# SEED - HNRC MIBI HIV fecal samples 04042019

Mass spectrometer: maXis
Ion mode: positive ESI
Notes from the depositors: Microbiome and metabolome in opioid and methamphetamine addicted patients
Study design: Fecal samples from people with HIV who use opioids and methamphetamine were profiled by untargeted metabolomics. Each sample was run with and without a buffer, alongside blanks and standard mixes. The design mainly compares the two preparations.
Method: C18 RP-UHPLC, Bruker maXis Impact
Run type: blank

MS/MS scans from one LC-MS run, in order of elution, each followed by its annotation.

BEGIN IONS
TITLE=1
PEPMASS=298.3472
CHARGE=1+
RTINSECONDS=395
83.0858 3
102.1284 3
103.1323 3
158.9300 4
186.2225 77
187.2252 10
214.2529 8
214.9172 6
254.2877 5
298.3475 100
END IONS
Composition C20H44N+; not identified further.
Assigned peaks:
- 83.0858: C6H11+
- 186.2225: C12H28N+
- 214.2529: C14H32N+
- 298.3475: C20H44N+ (precursor)

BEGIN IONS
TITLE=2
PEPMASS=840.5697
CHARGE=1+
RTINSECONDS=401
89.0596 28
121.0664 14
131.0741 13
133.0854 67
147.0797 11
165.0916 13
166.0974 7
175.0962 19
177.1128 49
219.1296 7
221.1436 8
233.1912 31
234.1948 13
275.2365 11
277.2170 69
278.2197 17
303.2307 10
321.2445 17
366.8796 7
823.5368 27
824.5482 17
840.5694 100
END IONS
Composition C42H82NO15+; not identified further.
Assigned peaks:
- 89.0596: C4H9O2+
- 133.0854: C6H13O3+
- 147.0797: C10H11O+
- 165.0916: C10H13O2+
- 175.0962: C8H15O4+
- 177.1128: C8H17O4+
- 233.1912: C16H25O+
- 275.2365: C19H31O+
- 277.2170: C18H29O2+
- 303.2307: C20H31O2+
- 823.5368: C42H79O15+
- 840.5694: C42H82NO15+ (precursor)

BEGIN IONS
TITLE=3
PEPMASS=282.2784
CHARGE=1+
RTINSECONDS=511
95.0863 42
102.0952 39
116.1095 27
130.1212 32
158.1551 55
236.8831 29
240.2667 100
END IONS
Likely formula C18H35NO ([M+H]+, ion C18H36NO+).
Assigned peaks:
- 95.0863: C7H11+
- 130.1212: C7H16NO+
- 158.1551: C9H20NO+
- 240.2667: C16H34N+

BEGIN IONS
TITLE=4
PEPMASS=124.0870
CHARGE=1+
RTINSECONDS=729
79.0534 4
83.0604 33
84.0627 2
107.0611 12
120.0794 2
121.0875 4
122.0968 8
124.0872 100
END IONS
Composition C6H10N3+; not identified further. Likely class: Diazines.
Assigned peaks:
- 83.0604: C4H7N2+
- 107.0611: C6H7N2+
- 124.0872: C6H10N3+ (precursor)

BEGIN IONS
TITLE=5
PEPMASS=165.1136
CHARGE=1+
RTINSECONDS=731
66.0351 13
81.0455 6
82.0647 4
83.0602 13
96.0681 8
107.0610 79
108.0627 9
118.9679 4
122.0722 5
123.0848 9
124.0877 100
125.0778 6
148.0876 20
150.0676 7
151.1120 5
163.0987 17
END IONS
Composition C8H13N4+; not identified further.
Assigned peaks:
- 66.0351: C4H4N+
- 81.0455: C4H5N2+
- 82.0647: C5H8N+
- 83.0602: C4H7N2+
- 107.0610: C6H7N2+
- 122.0722: C6H8N3+
- 124.0877: C6H10N3+
- 148.0876: C8H10N3+
